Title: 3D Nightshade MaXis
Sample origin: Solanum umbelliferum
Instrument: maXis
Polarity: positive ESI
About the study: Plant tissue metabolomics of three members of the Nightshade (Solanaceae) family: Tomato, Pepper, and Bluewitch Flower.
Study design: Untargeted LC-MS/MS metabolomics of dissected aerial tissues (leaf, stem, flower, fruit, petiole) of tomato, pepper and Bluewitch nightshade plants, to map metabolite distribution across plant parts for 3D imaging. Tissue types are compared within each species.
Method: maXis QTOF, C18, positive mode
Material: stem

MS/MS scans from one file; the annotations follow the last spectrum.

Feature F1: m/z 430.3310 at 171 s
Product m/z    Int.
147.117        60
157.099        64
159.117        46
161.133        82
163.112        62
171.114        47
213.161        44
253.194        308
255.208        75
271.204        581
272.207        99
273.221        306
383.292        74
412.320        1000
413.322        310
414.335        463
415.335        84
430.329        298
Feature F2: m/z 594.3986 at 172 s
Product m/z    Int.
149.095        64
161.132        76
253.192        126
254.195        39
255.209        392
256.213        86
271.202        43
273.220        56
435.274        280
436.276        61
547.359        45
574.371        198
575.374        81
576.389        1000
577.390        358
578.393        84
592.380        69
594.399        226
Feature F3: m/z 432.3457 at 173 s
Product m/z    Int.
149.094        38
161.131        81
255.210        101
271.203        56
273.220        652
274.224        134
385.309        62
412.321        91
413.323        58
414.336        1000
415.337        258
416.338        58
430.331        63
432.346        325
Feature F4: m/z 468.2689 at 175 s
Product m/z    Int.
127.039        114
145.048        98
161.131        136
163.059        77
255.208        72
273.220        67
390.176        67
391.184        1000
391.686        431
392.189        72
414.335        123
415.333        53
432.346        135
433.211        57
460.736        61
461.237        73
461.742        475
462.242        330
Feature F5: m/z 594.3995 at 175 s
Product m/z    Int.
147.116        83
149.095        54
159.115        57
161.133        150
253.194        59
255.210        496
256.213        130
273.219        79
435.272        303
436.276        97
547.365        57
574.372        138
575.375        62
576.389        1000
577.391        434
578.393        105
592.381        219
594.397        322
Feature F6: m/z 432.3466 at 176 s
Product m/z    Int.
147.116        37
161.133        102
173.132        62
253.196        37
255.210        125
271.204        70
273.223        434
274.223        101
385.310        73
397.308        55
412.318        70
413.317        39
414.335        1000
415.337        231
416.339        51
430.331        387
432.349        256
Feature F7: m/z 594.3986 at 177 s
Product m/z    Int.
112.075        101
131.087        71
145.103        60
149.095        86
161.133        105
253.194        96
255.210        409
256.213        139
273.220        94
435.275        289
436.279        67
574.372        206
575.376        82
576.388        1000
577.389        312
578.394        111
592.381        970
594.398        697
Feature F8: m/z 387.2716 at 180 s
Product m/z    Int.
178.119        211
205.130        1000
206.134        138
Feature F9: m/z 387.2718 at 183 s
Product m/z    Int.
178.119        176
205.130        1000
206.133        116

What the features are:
F1 (430.3310): Ion formula C27H44NO3+; adduct and structure open. Class: Steroids and steroid derivatives.
Fragment ions: 159.117 C12H15+; 161.133 C12H17+; 163.112 C11H15O+; 253.194 C19H25+ (C8H19NO3 lost); 271.204 C19H27O+ (C8H17NO2 lost); 273.221 C19H29O+ (C8H15NO2 lost); 383.292 C26H39O2+ (CH5NO lost); 412.320 C27H42NO2+ (H2O lost); 430.329 C27H44NO3+ (precursor)
F2 (594.3986): Ion C33H56NO8+, likely [M+H]+ of C33H55NO8; structure open. Class: Steroids and steroid derivatives.
Fragment ions: 149.095 C10H13O+; 161.132 C12H17+; 255.209 C19H27+; 273.220 C19H29O+; 435.274 C25H39O6+ (C8H17NO2 lost); 547.359 C32H51O7+ (CH5NO lost); 576.389 C33H54NO7+ (H2O lost); 594.399 C33H56NO8+ (precursor)
Candidates for C33H55NO8 [M+H]+, with the chance of each: CC1CNC2(OC3CC4C5CCC6CC(OC7OC(CO)C(O)C(O)C7O)CCC6(C)C5CCC4(C)C3C2C)C(O)C1 (in silico) (18%); none of these (82%)
F3 (432.3457): Level 3: related to the [M+H]+ ion of 22,26-Imino-5alpha-cholestan-3beta,16beta-diol, CC1CCC(C(C)C2C(O)CC3C4CCC5CC(O)CCC5(C)C4CCC32C)NC1, with +O -H2 (+13.9793 Da). Likely C27H45NO3, observed as [M+H]+. Likely change: CH2 oxidized to a carbonyl. Treat the relationship as a lead only.
Fragment ions: 161.131 C12H17+; 255.210 C19H27+ (C8H19NO3 lost); 271.203 C19H27O+ (C8H19NO2 lost); 273.220 C19H29O+ (C8H17NO2 lost); 414.336 C27H44NO2+ (H2O lost); 432.346 C27H46NO3+ (precursor)
F4 (468.2689): Unknown.
F5 (594.3995): Ion C33H56NO8+, likely [M+H]+ of C33H55NO8; structure open. Class: Steroids and steroid derivatives.
Fragment ions: 149.095 C10H13O+; 159.115 C12H15+; 161.133 C12H17+; 253.194 C19H25+; 255.210 C19H27+; 273.219 C19H29O+; 435.272 C25H39O6+ (C8H17NO2 lost); 547.365 C32H51O7+ (CH5NO lost); 576.389 C33H54NO7+ (H2O lost); 594.397 C33H56NO8+ (precursor)
Candidates for C33H55NO8 [M+H]+, with the chance of each: CC1CNC2(OC3CC4C5CCC6CC(OC7OC(CO)C(O)C(O)C7O)CCC6(C)C5CCC4(C)C3C2C)C(O)C1 (in silico) (18%); none of these (82%)
F6 (432.3466): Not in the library, but it fragments like 22,26-Imino-5alpha-cholestan-3beta,16beta-diol (CC1CCC(C(C)C2C(O)CC3C4CCC5CC(O)CCC5(C)C4CCC32C)NC1) offset by +13.9793 = +O -H2. That gives C27H45NO3 ([M+H]+). The formula is firmer than the structure.
Fragment ions: 161.133 C12H17+; 173.132 C13H17+; 255.210 C19H27+ (C8H19NO3 lost); 271.204 C19H27O+ (C8H19NO2 lost); 273.223 C19H29O+ (C8H17NO2 lost); 414.335 C27H44NO2+ (H2O lost); 432.349 C27H46NO3+ (precursor)
F7 (594.3986): Ion C33H56NO8+, likely [M+H]+ of C33H55NO8; structure open. Class: Steroids and steroid derivatives.
Fragment ions: 112.075 C6H10NO+; 149.095 C10H13O+; 161.133 C12H17+; 253.194 C19H25+; 255.210 C19H27+; 273.220 C19H29O+; 435.275 C25H39O6+ (C8H17NO2 lost); 576.388 C33H54NO7+ (H2O lost); 594.398 C33H56NO8+ (precursor)
Candidates for C33H55NO8 [M+H]+, with the chance of each: CC1CNC2(OC3CC4C5CCC6CC(OC7OC(CO)C(O)C(O)C7O)CCC6(C)C5CCC4(C)C3C2C)C(O)C1 (in silico) (18%); none of these (82%)
F8 (387.2716): Ion formula C20H36N4NaO2+; adduct and structure open.
Fragment ions: 178.119 C9H17NNaO+; 205.130 C10H18N2NaO+ (C10H18N2O lost)
F9 (387.2718): Ion formula C20H36N4NaO2+; adduct and structure open.
Fragment ions: 178.119 C9H17NNaO+; 205.130 C10H18N2NaO+ (C10H18N2O lost)
